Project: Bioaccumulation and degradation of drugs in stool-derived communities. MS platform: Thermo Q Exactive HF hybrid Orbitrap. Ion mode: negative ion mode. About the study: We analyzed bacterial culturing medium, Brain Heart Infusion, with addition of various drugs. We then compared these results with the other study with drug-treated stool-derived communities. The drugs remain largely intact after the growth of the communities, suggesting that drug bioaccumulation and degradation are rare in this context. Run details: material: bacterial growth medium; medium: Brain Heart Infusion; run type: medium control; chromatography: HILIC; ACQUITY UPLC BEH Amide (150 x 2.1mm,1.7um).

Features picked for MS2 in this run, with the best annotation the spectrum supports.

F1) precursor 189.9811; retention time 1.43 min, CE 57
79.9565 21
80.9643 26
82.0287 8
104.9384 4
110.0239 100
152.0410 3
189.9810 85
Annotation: Peaks explained: 110.0239 C5H4NO2-, 82.0287 C4H4NO-, 80.9643 HO3S-. C5H4NO5S-; most likely C5H5NO5S as [M-H]-. No structure assigned. Estimated probability 0.99.

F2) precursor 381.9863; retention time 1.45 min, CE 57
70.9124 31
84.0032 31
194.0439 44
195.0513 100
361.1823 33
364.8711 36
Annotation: No confident match or formula.

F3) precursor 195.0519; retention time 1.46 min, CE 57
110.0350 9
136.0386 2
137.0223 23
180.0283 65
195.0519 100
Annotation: Ion formula C7H7N4O3-; adduct and structure open. Estimated probability 0.99.

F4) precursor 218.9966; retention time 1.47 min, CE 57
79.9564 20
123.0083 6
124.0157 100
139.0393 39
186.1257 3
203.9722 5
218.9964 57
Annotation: Ion formula C7H7O6S-; adduct and structure open. Estimated probability 1.00.

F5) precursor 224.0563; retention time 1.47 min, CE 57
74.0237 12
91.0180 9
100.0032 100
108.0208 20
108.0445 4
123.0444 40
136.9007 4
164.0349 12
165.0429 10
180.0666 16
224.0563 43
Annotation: Main product ions: 180.0666 C9H10NO3-, 123.0444 C7H7O2-, 100.0032 C3H2NO3-. Ion formula C10H10NO5-; adduct and structure open. Estimated probability 1.00.

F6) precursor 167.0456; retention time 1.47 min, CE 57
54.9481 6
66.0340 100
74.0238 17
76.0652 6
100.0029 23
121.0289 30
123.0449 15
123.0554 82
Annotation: Fragments: 123.0554 C6H7N2O-, 100.0029 C3H2NO3-, 66.0340 C4H4N-. Ion formula C7H7N2O3-; adduct and structure open. Estimated probability 1.00.

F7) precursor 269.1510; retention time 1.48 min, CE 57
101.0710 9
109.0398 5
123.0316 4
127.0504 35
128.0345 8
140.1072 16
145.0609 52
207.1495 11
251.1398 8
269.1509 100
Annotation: Fragments: 207.1495 C12H19N2O-, 145.0609 C5H9N2O3-, 140.1072 C8H14NO-, 128.0345 C5H6NO3-, 127.0504 C5H7N2O2-, 101.0710 C4H9N2O-. C13H21N2O4-; most likely C13H22N2O4 as [M-H]-. No structure assigned. Estimated probability 0.99.

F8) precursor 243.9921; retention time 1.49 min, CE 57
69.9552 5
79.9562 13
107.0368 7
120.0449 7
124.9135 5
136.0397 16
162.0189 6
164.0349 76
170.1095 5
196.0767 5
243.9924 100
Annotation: Peaks explained: 164.0349 C8H6NO3-, 136.0397 C7H6NO2-. C8H6NO6S-; most likely C8H7NO6S as [M-H]-. No structure assigned. Estimated probability 0.97.

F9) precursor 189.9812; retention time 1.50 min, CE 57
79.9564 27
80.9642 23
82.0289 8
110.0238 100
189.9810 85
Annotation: Fragments: 110.0238 C5H4NO2-, 80.9642 HO3S-. C5H4NO5S-; most likely C5H5NO5S as [M-H]-. No structure assigned. Estimated probability 0.99.

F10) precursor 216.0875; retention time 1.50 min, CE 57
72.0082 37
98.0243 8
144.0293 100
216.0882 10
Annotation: Fragments: 144.0293 C5H6NO4-, 98.0243 C4H4NO2-, 72.0082 C2H2NO2-. C9H14NO5-; most likely C9H15NO5 as [M-H]-. No structure assigned. Estimated probability 0.99.

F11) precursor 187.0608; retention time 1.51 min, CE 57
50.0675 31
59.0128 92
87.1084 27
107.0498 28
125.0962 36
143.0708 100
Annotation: Fragments: 143.0708 C7H11O3-, 59.0128 C2H3O2-. C8H11O5-; most likely C8H12O5 as [M-H]-. No structure assigned. Estimated probability 0.91.

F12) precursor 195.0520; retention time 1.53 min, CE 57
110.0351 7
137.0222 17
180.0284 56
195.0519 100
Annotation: Ion formula C7H7N4O3-; adduct and structure open. Estimated probability 0.99.

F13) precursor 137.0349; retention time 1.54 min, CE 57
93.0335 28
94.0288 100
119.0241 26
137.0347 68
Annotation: C6H5N2O2-; most likely C6H6N2O2 as [M-H]-. No structure assigned. Estimated probability 0.99.
Structure candidates for C6H6N2O2 [M-H]-, most likely first: 8% 6-oxo-1H-pyridine-3-carboxamide, NC(=O)c1ccc(=O)[nH]c1 | 5% 2-oxo-1H-pyridine-3-carboxamide, NC(=O)c1ccc[nH]c1=O | 4% 3-Hydroxypicolinamide, NC(=O)c1ncccc1O | 83% other

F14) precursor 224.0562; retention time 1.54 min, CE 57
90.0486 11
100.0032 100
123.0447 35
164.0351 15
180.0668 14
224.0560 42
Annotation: Fragments: 123.0447 C7H7O2-, 100.0032 C3H2NO3-. Ion formula C10H10NO5-; adduct and structure open. Estimated probability 0.97.

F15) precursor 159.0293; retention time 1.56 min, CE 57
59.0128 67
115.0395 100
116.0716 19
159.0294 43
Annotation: Assigned ions: 115.0395 C5H7O3-, 59.0128 C2H3O2-. Ion formula C6H7O5-; adduct and structure open. Estimated probability 1.00.

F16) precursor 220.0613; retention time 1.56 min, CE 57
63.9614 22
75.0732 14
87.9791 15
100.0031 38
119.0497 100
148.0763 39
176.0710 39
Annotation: Main product ions: 176.0710 C10H10NO2-, 148.0763 C9H10NO-, 119.0497 C8H7O-. Ion formula C11H10NO4-; adduct and structure open. Estimated probability 0.96.

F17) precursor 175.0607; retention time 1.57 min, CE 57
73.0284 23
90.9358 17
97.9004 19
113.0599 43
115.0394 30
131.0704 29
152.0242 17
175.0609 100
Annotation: Ion formula C7H11O5-; adduct and structure open. Estimated probability 1.00.

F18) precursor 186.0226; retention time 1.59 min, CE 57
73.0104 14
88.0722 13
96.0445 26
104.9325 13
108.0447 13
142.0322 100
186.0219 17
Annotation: Main product ions: 142.0322 C6H8NOS-, 108.0447 C6H6NO-, 96.0445 C5H6NO-, 73.0104 C3H5S-. C7H8NO3S-; most likely C7H9NO3S as [M-H]-. No structure assigned. Estimated probability 0.98.
Structure candidates for C7H9NO3S [M-H]-, most likely first: 22% O=C(O)C1CSC2CCC(=O)N21 | 6% O=C1CCC2(C(=O)O)SCCN12 | 3% 2-(2-oxopropylidene)-1,3-thiazolidine-4-carboxylic acid, CC(=O)C=C1NC(C(=O)O)CS1 | 69% other

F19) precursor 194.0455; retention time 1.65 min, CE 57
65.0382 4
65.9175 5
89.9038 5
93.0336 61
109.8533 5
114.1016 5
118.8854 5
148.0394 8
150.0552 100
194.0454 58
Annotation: Main product ions: 150.0552 C8H8NO2-, 148.0394 C8H6NO2-, 93.0336 C6H5O-, 65.0382 C5H5-. Ion formula C9H8NO4-; adduct and structure open. Estimated probability 1.00.

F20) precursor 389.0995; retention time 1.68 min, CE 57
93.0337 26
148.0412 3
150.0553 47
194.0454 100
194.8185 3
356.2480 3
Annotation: Fragment formulas: 194.0454 C9H8NO4-, 150.0553 C8H8NO2-, 93.0337 C6H5O-. Ion formula C18H17N2O8-; adduct and structure open. Estimated probability 1.00.
